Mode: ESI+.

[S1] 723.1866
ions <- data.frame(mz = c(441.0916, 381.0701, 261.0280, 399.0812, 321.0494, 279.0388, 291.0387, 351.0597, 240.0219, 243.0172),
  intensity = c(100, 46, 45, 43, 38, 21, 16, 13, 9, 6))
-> Ion C23H39N4O20S+; neutral C23H38N4O20S, RDBE 7; structure open. RT = 111 s

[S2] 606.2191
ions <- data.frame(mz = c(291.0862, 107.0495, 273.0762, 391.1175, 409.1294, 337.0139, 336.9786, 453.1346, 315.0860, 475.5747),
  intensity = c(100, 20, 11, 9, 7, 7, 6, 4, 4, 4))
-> Fragment formulas: 291.0862 C15H15O6+, 273.0762 C15H13O5+, 107.0495 C7H7O+. Likely formula C29H32O13 ([M+NH4]+, ion C29H36NO13+). RT = 118 s

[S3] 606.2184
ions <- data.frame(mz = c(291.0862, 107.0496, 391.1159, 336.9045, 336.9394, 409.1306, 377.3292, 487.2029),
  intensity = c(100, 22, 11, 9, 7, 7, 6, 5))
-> Likely formula C29H32O13 ([M+NH4]+, ion C29H36NO13+). RT = 199 s

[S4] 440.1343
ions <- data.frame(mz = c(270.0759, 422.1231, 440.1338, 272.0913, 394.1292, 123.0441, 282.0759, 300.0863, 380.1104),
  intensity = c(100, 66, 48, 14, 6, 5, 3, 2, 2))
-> Composition C23H22NO8+; not identified further. RT = 218 s

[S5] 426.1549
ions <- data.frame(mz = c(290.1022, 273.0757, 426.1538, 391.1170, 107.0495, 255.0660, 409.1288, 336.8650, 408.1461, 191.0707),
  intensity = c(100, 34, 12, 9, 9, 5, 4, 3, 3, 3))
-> Main product ions: 391.1170 C23H19O6+, 290.1022 C15H16NO5+, 273.0757 C15H13O5+. Best ion formula, uncertain: C23H24NO7+. RT = 221 s

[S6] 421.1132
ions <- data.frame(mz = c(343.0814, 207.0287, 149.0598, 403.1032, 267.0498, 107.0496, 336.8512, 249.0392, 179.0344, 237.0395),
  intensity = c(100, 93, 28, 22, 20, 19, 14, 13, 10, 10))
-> Best ion formula, uncertain: C20H21O10+. RT = 222 s

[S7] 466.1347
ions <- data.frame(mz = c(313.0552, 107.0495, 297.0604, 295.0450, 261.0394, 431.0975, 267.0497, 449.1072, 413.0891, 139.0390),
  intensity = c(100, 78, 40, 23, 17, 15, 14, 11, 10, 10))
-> Likely formula C21H20O11 ([M+NH4]+, ion C21H24NO11+). Class: Flavonoids. RT = 240 s

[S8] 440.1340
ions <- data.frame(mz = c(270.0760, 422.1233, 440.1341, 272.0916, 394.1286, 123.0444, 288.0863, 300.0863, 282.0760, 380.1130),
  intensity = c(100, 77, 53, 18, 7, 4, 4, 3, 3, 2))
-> Peaks explained: 422.1233 C23H20NO7+, 394.1286 C22H20NO6+, 272.0916 C15H14NO4+, 270.0760 C15H12NO4+, 123.0444 C7H7O2+. Composition C23H22NO8+; not identified further. RT = 244 s

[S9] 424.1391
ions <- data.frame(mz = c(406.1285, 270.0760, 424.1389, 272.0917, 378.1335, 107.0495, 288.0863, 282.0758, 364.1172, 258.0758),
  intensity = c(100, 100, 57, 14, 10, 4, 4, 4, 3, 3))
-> Composition C23H22NO7+; not identified further. RT = 255 s

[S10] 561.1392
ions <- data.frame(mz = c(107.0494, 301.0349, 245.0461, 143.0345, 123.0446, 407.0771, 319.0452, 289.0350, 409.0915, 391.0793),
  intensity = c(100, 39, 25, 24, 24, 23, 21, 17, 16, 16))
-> Likely formula C30H24O11 ([M+H]+, ion C30H25O11+). RT = 270 s

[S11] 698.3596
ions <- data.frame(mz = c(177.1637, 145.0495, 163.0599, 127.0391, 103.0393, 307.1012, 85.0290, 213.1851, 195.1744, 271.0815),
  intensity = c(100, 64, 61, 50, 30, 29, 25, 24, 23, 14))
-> Fragments: 177.1637 C13H21+, 163.0599 C6H11O5+, 145.0495 C6H9O4+. Likely formula C31H52O16 ([M+NH4]+, ion C31H56NO16+). RT = 275 s

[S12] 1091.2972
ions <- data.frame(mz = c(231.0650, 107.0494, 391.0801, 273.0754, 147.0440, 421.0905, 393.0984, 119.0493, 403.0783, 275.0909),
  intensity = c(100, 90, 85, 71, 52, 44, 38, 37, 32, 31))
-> No annotation. RT = 291 s

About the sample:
Source: Strelitzia
Acquired on: Orbitrap Fusion
Sample: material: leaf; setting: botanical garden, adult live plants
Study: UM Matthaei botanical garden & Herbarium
Tags: Plant peptides
